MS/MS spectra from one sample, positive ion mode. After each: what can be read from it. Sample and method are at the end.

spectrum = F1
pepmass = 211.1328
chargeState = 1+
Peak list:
(71.049 11) "C4H7O+ (loss of C8H12O2)"; (81.070 1); (93.070 7) "C7H9+ (loss of C5H10O3)"; (95.049 47) "C6H7O+ (loss of C6H12O2)"; (95.085 4);
(96.052 3); (99.044 100) "C5H7O2+ (loss of C7H12O)"; (100.047 6); (105.070 1); (107.085 4);
(109.065 22) "C7H9O+ (loss of C5H10O2)"; (109.101 3); (110.068 2); (111.080 3); (123.044 1);
(123.080 2); (125.060 1); (133.101 7) "C10H13+ (loss of C2H6O3)"; (135.080 13); (136.084 1);
(147.080 1); (151.112 11) "C10H15O+ (loss of C2H4O2)"; (152.115 1); (153.091 18) "C9H13O2+ (loss of C3H6O)"; (154.094 2);
(158.996 1); (165.091 1); (167.070 2); (169.122 26) "C10H17O2+ (loss of C2H2O)"; (170.125 4);
(175.111 3); (179.034 2); (193.122 3); (195.092 1); (211.132 5) "precursor"
Annotation: Ion formula C12H19O3+; adduct and structure open. Eluted at 109 s.

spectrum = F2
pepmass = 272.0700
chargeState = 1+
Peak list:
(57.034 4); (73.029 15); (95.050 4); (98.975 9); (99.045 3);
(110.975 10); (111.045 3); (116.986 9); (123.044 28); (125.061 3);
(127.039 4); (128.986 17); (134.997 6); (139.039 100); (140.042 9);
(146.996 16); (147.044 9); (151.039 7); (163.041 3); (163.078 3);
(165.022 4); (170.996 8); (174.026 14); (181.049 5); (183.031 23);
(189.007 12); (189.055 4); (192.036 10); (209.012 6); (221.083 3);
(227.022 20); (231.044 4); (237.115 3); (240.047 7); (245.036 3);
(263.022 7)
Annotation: Not annotated. Eluted at 74 s.

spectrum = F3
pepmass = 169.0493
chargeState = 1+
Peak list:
(55.055 1); (65.039 3); (67.054 1); (68.997 3); (79.054 2);
(81.033 6) "C5H5O+ (loss of C3H4O3)"; (81.070 9) "C6H9+ (loss of C2O4)"; (83.049 2); (93.034 1); (95.049 1);
(95.085 3); (97.065 1); (98.036 2); (107.085 2); (109.028 33) "C6H5O2+ (loss of C2H4O2)";
(109.065 15); (110.031 2); (110.068 1); (111.007 4) "C5H3O3+ (loss of C3H6O)"; (111.044 16) "C6H7O2+ (loss of C2H2O2)";
(112.047 1); (123.080 4); (123.117 3); (125.060 4); (126.031 20);
(127.039 1); (139.039 7) "C7H7O3+ (loss of CH2O)"; (141.055 100) "C7H9O3+ (loss of CO)"; (141.091 4); (142.058 10);
(146.982 1); (151.039 2); (151.075 3); (154.026 7); (155.034 4) "C7H7O4+ (loss of CH2)";
(169.049 60) "precursor"
Annotation: Ion formula C8H9O4+; adduct and structure open. Eluted at 93 s.

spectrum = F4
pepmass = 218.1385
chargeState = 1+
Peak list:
(71.049 3); (81.070 3); (85.028 2); (93.070 4); (95.049 2);
(95.085 4) "C7H11+ (loss of C3H9NO4)"; (97.065 3); (99.044 30) "C5H7O2+ (loss of C5H13NO2)"; (100.047 2); (109.101 2);
(111.082 2); (119.085 5) "C9H11+ (loss of CH9NO4)"; (123.080 9); (125.060 4) "C7H9O2+ (loss of C3H11NO2)"; (127.075 7) "C7H11O2+ (loss of C3H9NO2)";
(137.096 7) "C9H13O+ (loss of CH7NO3)"; (139.075 16) "C8H11O2+ (loss of C2H9NO2)"; (141.091 6) "C8H13O2+ (loss of C2H7NO2)"; (143.072 2); (147.080 4);
(154.942 2); (155.106 13) "C9H15O2+ (loss of CH5NO2)"; (156.112 2); (165.091 27) "C10H13O2+ (loss of 2 H2O + NH3)"; (166.095 4);
(167.070 16); (169.013 3); (172.953 8); (183.102 100) "C10H15O3+ (loss of H2O + NH3)"; (184.105 13);
(185.081 2); (190.964 4); (194.944 18); (195.944 3); (196.940 3);
(201.115 2)
Annotation: Likely formula C10H16O4 ([M+NH4]+, ion C10H20NO4+). Eluted at 88 s.
Ranked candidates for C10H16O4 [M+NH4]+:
  6,9-dioxo-decanoic acid, CC(=O)CCC(=O)CCCCC(=O)O (0.17)
  other (0.83)

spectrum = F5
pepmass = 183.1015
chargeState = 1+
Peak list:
(55.055 4); (67.054 5) "C5H7+ (loss of C5H8O3)"; (71.049 15) "C4H7O+ (loss of C6H8O2)"; (81.070 14) "C6H9+ (loss of C4H6O3)"; (83.049 4) "C5H7O+ (loss of C5H8O2)";
(84.960 4); (85.065 4) "C5H9O+ (loss of C5H6O2)"; (93.070 37) "C7H9+ (loss of C3H6O3)"; (95.049 6) "C6H7O+ (loss of C4H8O2)"; (95.085 33) "C7H11+ (loss of C3H4O3)";
(97.065 45) "C6H9O+ (loss of C4H6O2)"; (98.068 4); (99.044 90) "C5H7O2+ (loss of C5H8O)"; (100.047 6); (101.060 6) "C5H9O2+ (loss of C5H6O)";
(105.070 5) "C8H9+ (loss of C2H6O3)"; (109.065 5) "C7H9O+ (loss of C3H6O2)"; (109.101 14) "C8H13+ (loss of C2H2O3)"; (113.060 4); (113.964 18);
(119.086 18) "C9H11+ (loss of CH2O2 + H2O)"; (123.080 55); (124.084 6); (125.060 100) "C7H9O2+ (loss of C3H6O)"; (126.063 9);
(127.075 16) "C7H11O2+ (loss of C3H4O)"; (131.974 6); (137.096 60) "C9H13O+ (loss of CH2O2)"; (138.100 7); (141.091 11) "C8H13O2+ (loss of C2H2O)";
(147.080 21) "C10H11O+ (loss of 2 H2O)"; (155.106 28) "C9H15O2+ (loss of CO)"; (159.969 4); (165.091 76) "C10H13O2+ (loss of H2O)"; (166.094 11);
(183.101 54) "precursor"
Annotation: Ion formula C10H15O3+; adduct and structure open. Eluted at 83 s.

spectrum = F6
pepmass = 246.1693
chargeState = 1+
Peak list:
(71.049 3); (85.028 3); (93.070 4); (95.049 100) "C6H7O+ (loss of C6H17NO3)"; (95.085 5) "C7H11+ (loss of C5H13NO4)";
(96.052 8); (99.044 40) "C5H7O2+ (loss of C7H17NO2)"; (107.086 3); (109.065 14) "C7H9O+ (loss of C5H15NO3)"; (119.086 5) "C9H11+ (loss of C3H13NO4)";
(123.080 8); (125.060 5) "C7H9O2+ (loss of C5H15NO2)"; (133.101 5) "C10H13+ (loss of C2H11NO4)"; (135.080 8); (147.080 4);
(149.096 3); (151.075 13) "C9H11O2+ (loss of C3H13NO2)"; (151.112 11) "C10H15O+ (loss of C2H9NO3)"; (153.091 84) "C9H13O2+ (loss of C3H11NO2)"; (154.094 11);
(165.091 4); (169.086 4); (169.122 19) "C10H17O2+ (loss of C2H7NO2)"; (170.125 3); (175.111 3);
(183.102 3); (193.086 10); (193.123 3); (195.102 4); (207.060 4);
(211.097 15); (211.133 30) "C12H19O3+ (loss of H2O + NH3)"; (212.136 4); (213.112 3); (216.065 4);
(229.105 4)
Annotation: Likely formula C12H20O4 ([M+NH4]+, ion C12H24NO4+). Eluted at 99 s.
Ranked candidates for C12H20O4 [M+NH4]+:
  CC(=O)CCC(=O)CCCCCCC(=O)O (in silico) (0.11)
  other (0.89)

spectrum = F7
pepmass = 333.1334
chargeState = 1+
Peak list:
(85.029 1); (95.050 2) "C6H7O+"; (95.086 1); (99.045 3); (109.065 1) "C7H9O+";
(123.045 3) "C7H7O2+"; (127.076 2); (137.060 87) "C8H9O2+ (loss of C10H12O4)"; (138.063 10); (139.041 3);
(145.088 3); (147.045 1); (149.061 1); (151.077 1) "C9H11O2+ (loss of C9H10O4)"; (153.056 1);
(163.077 1); (167.070 100) "C9H11O3+ (loss of C9H10O3)"; (168.074 11); (211.077 1); (271.099 1);
(281.143 3); (283.099 1); (288.103 4); (299.151 1); (315.124 1)
Annotation: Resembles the [M+H]+ spectrum of Epiafzelechin Trimethyl Ether (COc1ccc(C2Oc3cc(OC)cc(OC)c3CC2O)cc1, m/z 317.1384); the precursor differs by +O. That gives C18H20O6 ([M+H]+). Likely change: an extra oxygen (hydroxylated or oxidized form). The link is tentative. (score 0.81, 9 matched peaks). Eluted at 89 s.

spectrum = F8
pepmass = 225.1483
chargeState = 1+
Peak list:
(71.049 7) "C4H7O+ (loss of C9H14O2)"; (81.070 15) "C6H9+ (loss of C7H12O3)"; (85.028 97) "C4H5O2+ (loss of C9H16O)"; (93.070 10) "C7H9+ (loss of C6H12O3)"; (95.049 26) "C6H7O+ (loss of C7H14O2)";
(95.085 10) "C7H11+ (loss of C6H10O3)"; (97.065 7) "C6H9O+ (loss of C7H12O2)"; (99.044 18) "C5H7O2+ (loss of C8H14O)"; (105.070 7) "C8H9+ (loss of C5H12O3)"; (107.085 13) "C8H11+ (loss of C5H10O3)";
(109.065 12) "C7H9O+ (loss of C6H12O2)"; (109.101 23) "C8H13+ (loss of C5H8O3)"; (111.080 8) "C7H11O+ (loss of C6H10O2)"; (119.086 12) "C9H11+ (loss of C4H10O3)"; (121.065 8) "C8H9O+ (loss of C5H12O2)";
(121.101 19); (123.080 15); (123.117 100) "C9H15+ (loss of C4H6O3)"; (124.120 13); (125.060 34) "C7H9O2+ (loss of C6H12O)";
(139.076 8) "C8H11O2+ (loss of C5H10O)"; (147.081 10) "C10H11O+ (loss of C3H10O2)"; (147.117 7) "C11H15+ (loss of C2H6O3)"; (149.096 27); (161.096 8) "C11H13O+ (loss of C2H8O2)";
(165.091 7) "C10H13O2+ (loss of C3H8O)"; (166.086 8); (167.070 43) "C9H11O3+ (loss of C4H10)"; (167.106 12) "C10H15O2+ (loss of C3H6O)"; (177.054 10);
(178.062 8); (181.086 9) "C10H13O3+ (loss of C3H8)"; (189.127 9) "C13H17O+ (loss of 2 H2O)"; (207.102 8); (207.137 31) "C13H19O2+ (loss of H2O)";
(209.081 10)
Annotation: Ion formula C13H21O3+; adduct and structure open. Eluted at 107 s.

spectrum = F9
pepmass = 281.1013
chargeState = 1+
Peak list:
(55.018 10) "C3H3O+"; (69.034 12) "C4H5O+"; (81.034 94) "C5H5O+"; (95.049 7) "C6H7O+ (loss of C8H10O5)"; (99.044 14) "C5H7O2+ (loss of C9H10O4)";
(109.065 8) "C7H9O+ (loss of C7H8O5)"; (123.044 6) "C7H7O2+ (loss of C7H10O4)"; (127.039 15) "C6H7O3+ (loss of C8H10O3)"; (178.062 10); (181.086 12) "C10H13O3+ (loss of C4H4O3)";
(185.081 12) "C9H13O4+ (loss of C5H4O2)"; (191.070 19) "C11H11O3+ (loss of C3H6O3)"; (192.078 14); (195.102 9) "C11H15O3+ (loss of C3H2O3)"; (197.081 7) "C10H13O4+ (loss of C4H4O2)";
(203.070 6) "C12H11O3+ (loss of C2H6O3)"; (204.078 22); (205.050 8) "C11H9O4+ (loss of C3H8O2)"; (206.057 12); (207.102 11) "C12H15O3+ (loss of C2H2O3)";
(209.081 19) "C11H13O4+ (loss of C3H4O2)"; (219.065 16) "C12H11O4+ (loss of C2H6O2)"; (219.104 8); (220.073 18); (221.080 59) "C12H13O4+ (loss of C2H4O2)";
(222.084 10); (223.095 21) "C12H15O4+ (loss of C2H2O2)"; (234.088 15); (235.096 25) "C13H15O4+ (loss of CH2O2)"; (248.067 7);
(250.087 7); (251.090 12) "C13H15O5+ (loss of CH2O)"; (263.091 100) "C14H15O5+ (loss of H2O)"; (264.094 20); (265.142 9);
(281.104 66) "precursor"
Annotation: Ion formula C14H17O6+; adduct and structure open. Eluted at 105 s.

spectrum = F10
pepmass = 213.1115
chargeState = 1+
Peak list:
(79.055 22) "C6H7+ (loss of C5H10O4)"; (81.071 31) "C6H9+ (loss of C5H8O4)"; (88.076 39); (93.070 43) "C7H9+ (loss of C4H8O4)"; (95.049 56) "C6H7O+ (loss of C5H10O3)";
(95.086 27) "C7H11+ (loss of C4H6O4)"; (97.065 33) "C6H9O+ (loss of C5H8O3)"; (99.044 38) "C5H7O2+ (loss of C6H10O2)"; (107.085 61) "C8H11+ (loss of C3H6O4)"; (109.065 61) "C7H9O+ (loss of C4H8O3)";
(110.060 25); (111.045 22) "C6H7O2+ (loss of C5H10O2)"; (123.045 22) "C7H7O2+ (loss of C4H10O2)"; (123.082 22); (125.060 35) "C7H9O2+ (loss of C4H8O2)";
(125.096 29); (133.103 23); (135.080 43); (137.061 33); (139.039 42) "C7H7O3+ (loss of C4H10O)";
(149.096 49); (151.039 65) "C8H7O3+ (loss of C3H10O)"; (151.076 38) "C9H11O2+ (loss of C2H6O2)"; (153.055 27) "C8H9O3+ (loss of C3H8O)"; (153.091 100) "C9H13O2+ (loss of C2H4O2)";
(155.070 38) "C8H11O3+ (loss of C3H6O)"; (167.070 31) "C9H11O3+ (loss of C2H6O)"; (167.107 26) "C10H15O2+ (loss of CH2O2)"; (169.087 28) "C9H13O3+ (loss of C2H4O)"; (172.953 30);
(177.093 34); (179.109 25); (183.031 60); (195.101 56) "C11H15O3+ (loss of H2O)"; (197.015 34);
(213.114 76) "precursor"
Annotation: Ion formula C11H17O4+; adduct and structure open. Eluted at 85 s.

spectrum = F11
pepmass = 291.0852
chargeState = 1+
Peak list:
(95.049 2) "C6H7O+ (loss of C9H8O5)"; (119.049 2) "C8H7O+ (loss of C7H8O5)"; (123.044 52) "C7H7O2+ (loss of C8H8O4)"; (124.047 5); (127.039 1);
(139.039 100) "C7H7O3+ (loss of C8H8O3)"; (140.042 9); (147.044 17) "C9H7O2+ (loss of C6H8O4)"; (148.047 2); (151.039 3) "C8H7O3+ (loss of C7H8O3)";
(161.060 4) "C10H9O2+ (loss of C5H6O4)"; (163.039 2) "C9H7O3+ (loss of C6H8O3)"; (165.054 18) "C9H9O3+ (loss of C6H6O3)"; (166.058 2); (169.049 2) "C8H9O4+ (loss of C7H6O2)";
(179.070 3) "C10H11O3+ (loss of C5H4O3)"; (181.049 1) "C9H9O4+ (loss of C6H6O2)"; (189.054 1) "C11H9O3+ (loss of C4H6O3)"; (207.065 8) "C11H11O4+ (loss of C4H4O2)"; (208.069 1);
(249.075 2) "C13H13O5+ (loss of C2H2O)"; (273.075 2); (291.085 5) "precursor"
Annotation: C15H14O6, seen as [M+H]+. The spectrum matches epicatechin, c1(O)ccc(C2Oc3cc(O)cc(O)c3CC2O)cc1O (MSI level 2). Ambiguous: 3`,4,4`,5,7-Pentahydroxyflavan (Oc1cc(O)c2c(c1)OC(c1ccc(O)c(O)c1)CC2O) fits too. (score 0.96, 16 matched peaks). Eluted at 62 s.

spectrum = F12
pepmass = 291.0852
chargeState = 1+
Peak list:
(95.049 2) "C6H7O+ (loss of C9H8O5)"; (119.049 3) "C8H7O+ (loss of C7H8O5)"; (123.044 51) "C7H7O2+ (loss of C8H8O4)"; (124.047 4); (139.039 100) "C7H7O3+ (loss of C8H8O3)";
(140.042 9); (147.044 18) "C9H7O2+ (loss of C6H8O4)"; (148.047 2); (151.039 3) "C8H7O3+ (loss of C7H8O3)"; (161.060 5) "C10H9O2+ (loss of C5H6O4)";
(163.039 2) "C9H7O3+ (loss of C6H8O3)"; (165.054 16) "C9H9O3+ (loss of C6H6O3)"; (166.058 2); (169.049 2) "C8H9O4+ (loss of C7H6O2)"; (179.070 4) "C10H11O3+ (loss of C5H4O3)";
(181.050 1) "C9H9O4+ (loss of C6H6O2)"; (189.054 1) "C11H9O3+ (loss of C4H6O3)"; (207.065 9) "C11H11O4+ (loss of C4H4O2)"; (208.069 1); (249.075 1);
(273.075 1); (291.085 4) "precursor"
Annotation: [M+H]+ of epicatechin (C15H14O6); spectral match. Oc1cc(O)c2c(c1)OC(c1ccc(O)c(O)c1)C(O)C2 The spectrum does not separate it from 3`,4,4`,5,7-Pentahydroxyflavan (Oc1cc(O)c2c(c1)OC(c1ccc(O)c(O)c1)CC2O). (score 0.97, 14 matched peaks). Eluted at 86 s.

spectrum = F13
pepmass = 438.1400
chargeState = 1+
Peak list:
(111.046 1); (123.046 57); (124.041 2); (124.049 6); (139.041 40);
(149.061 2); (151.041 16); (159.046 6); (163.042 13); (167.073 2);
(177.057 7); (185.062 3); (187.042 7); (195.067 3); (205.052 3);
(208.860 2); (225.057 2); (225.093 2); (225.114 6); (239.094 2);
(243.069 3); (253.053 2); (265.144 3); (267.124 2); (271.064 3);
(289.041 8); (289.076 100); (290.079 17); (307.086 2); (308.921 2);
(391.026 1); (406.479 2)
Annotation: Ion formula C20H24NO10+; adduct and structure open. Eluted at 69 s.

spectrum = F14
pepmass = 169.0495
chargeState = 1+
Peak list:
(67.054 2); (79.054 6) "C6H7+ (loss of C2H2O4)"; (81.034 5) "C5H5O+ (loss of C3H4O3)"; (81.070 7) "C6H9+ (loss of C2O4)"; (83.049 4);
(89.071 5); (95.049 5) "C6H7O+ (loss of C2H2O3)"; (95.085 17); (97.065 3); (105.070 6);
(107.085 3); (107.960 5); (109.028 31) "C6H5O2+ (loss of C2H4O2)"; (109.065 9); (110.032 2);
(111.008 5) "C5H3O3+ (loss of C3H6O)"; (111.044 11) "C6H7O2+ (loss of C2H2O2)"; (116.966 3); (123.080 37); (124.077 4);
(124.083 4); (125.060 7) "C7H9O2+ (loss of CO2)"; (125.096 2); (126.031 20); (128.971 2);
(133.065 4); (139.039 3); (141.055 100) "C7H9O3+ (loss of CO)"; (141.091 3); (142.058 9);
(146.982 5); (151.039 3); (151.075 11); (154.026 7); (155.034 5) "C7H7O4+ (loss of CH2)";
(169.049 59) "precursor"
Annotation: Likely formula C8H8O4 ([M+H]+, ion C8H9O4+). Eluted at 72 s.
Ranked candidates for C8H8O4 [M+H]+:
  2,6-Dimethoxyquinone, COC1=CC(=O)C=C(OC)C1=O (0.18)
  2,5-Dimethoxy-1,4-benzoquinone, COC1=CC(=O)C(OC)=CC1=O (0.14)
  4,5-dimethoxycyclohexa-3,5-diene-1,2-dione, COC1=CC(=O)C(=O)C=C1OC (0.05)
  3,5-dimethoxycyclohexa-3,5-diene-1,2-dione, COC1=CC(=O)C(=O)C(OC)=C1 (0.04)
  other (0.59)

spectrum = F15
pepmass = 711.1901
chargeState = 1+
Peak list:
(57.084 4); (73.029 5) "C3H5O2+"; (110.054 4); (123.044 51) "C7H7O2+"; (124.049 4);
(127.039 60) "C6H7O3+"; (135.045 19); (139.039 100) "C7H7O3+"; (147.046 5); (151.040 14) "C8H7O3+";
(163.039 57) "C9H7O3+"; (165.056 8) "C9H9O3+"; (238.011 4); (247.060 32) "C13H11O5+"; (257.045 7) "C14H9O5+";
(259.059 28) "C14H11O5+"; (267.125 5) "C14H19O5+"; (271.036 4); (271.064 22) "C8H15O10+"; (272.068 4);
(275.058 6); (283.062 5) "C16H11O5+"; (287.058 8); (289.070 29) "C15H13O6+"; (291.085 36) "C15H15O6+";
(301.072 8) "C16H13O6+"; (409.090 30) "C22H17O8+"; (427.109 15) "C15H23O14+"; (467.159 6); (527.345 4)
Annotation: Likely formula C35H34O16 ([M+H]+, ion C35H35O16+). Eluted at 77 s.
Ranked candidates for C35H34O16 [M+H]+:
  Oc1cc(O)c2c(c1)OC(c1ccc(O)c(O)c1)C(OC1OCC(O)C(O)C1O)C2c1c(O)cc(O)c2c1OC(c1ccc(O)c(O)c1)C(O)C2 (in silico) (0.16)
  Oc1cc(O)c2c(c1)OC(c1ccc(O)c(O)c1)C(O)C2c1c(OC2OCC(O)C(O)C2O)cc(O)c2c1OC(c1ccc(O)c(O)c1)C(O)C2 (0.06)
  other (0.78)

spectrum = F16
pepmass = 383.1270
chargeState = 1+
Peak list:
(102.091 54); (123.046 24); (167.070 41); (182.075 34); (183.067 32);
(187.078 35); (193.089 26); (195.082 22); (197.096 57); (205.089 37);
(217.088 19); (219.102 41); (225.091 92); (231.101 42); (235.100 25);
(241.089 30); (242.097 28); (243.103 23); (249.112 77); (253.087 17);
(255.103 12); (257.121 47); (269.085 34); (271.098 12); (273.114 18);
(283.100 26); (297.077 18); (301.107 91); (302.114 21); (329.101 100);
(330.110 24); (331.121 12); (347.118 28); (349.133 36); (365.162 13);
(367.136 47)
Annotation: Not annotated. Eluted at 109 s.

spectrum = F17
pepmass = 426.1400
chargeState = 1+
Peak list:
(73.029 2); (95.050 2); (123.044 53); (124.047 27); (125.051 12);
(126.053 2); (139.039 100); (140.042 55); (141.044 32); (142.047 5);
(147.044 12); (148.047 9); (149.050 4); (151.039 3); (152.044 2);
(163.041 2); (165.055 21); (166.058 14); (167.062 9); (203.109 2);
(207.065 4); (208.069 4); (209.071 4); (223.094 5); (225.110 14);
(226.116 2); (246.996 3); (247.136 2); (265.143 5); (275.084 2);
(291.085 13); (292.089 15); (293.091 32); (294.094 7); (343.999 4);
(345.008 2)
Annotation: Unassigned. Eluted at 78 s.

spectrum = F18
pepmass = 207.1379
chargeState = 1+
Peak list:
(69.034 5) "C4H5O+ (loss of C9H14O)"; (71.049 7) "C4H7O+ (loss of C9H12O)"; (81.070 4); (83.049 4); (84.960 15);
(85.065 3); (91.054 3); (93.070 6) "C7H9+ (loss of C6H10O2)"; (95.049 4) "C6H7O+ (loss of C7H12O)"; (95.085 9) "C7H11+ (loss of C6H8O2)";
(99.044 4) "C5H7O2+ (loss of C8H12)"; (105.070 6) "C8H9+ (loss of C5H10O2)"; (106.041 4); (107.085 18) "C8H11+ (loss of C5H8O2)"; (109.065 5) "C7H9O+ (loss of C6H10O)";
(119.085 10) "C9H11+ (loss of C4H8O2)"; (121.065 9) "C8H9O+ (loss of C5H10O)"; (121.101 7); (123.080 13); (131.085 5) "C10H11+ (loss of C3H8O2)";
(133.101 5) "C10H13+ (loss of C3H6O2)"; (137.096 3); (143.997 7); (147.080 4); (147.117 5) "C11H15+ (loss of C2H4O2)";
(149.060 11) "C9H9O2+ (loss of C4H10)"; (149.096 100); (150.099 12); (151.112 3); (161.096 4);
(161.132 4); (165.127 6) "C11H17O+ (loss of C2H2O)"; (177.055 7); (184.969 4); (189.127 7) "C13H17O+ (loss of H2O)";
(207.138 57) "precursor"
Annotation: Ion formula C13H19O2+; adduct and structure open. Eluted at 118 s.

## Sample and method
Source: Homo sapiens
Acquired on: Q Exactive
Preparation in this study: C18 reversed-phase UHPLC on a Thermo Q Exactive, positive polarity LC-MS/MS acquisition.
Method: C18 RP-UHPLC, positive mode, Q Exactive
Material: feces
Title: ONR HumanStudy
Accession: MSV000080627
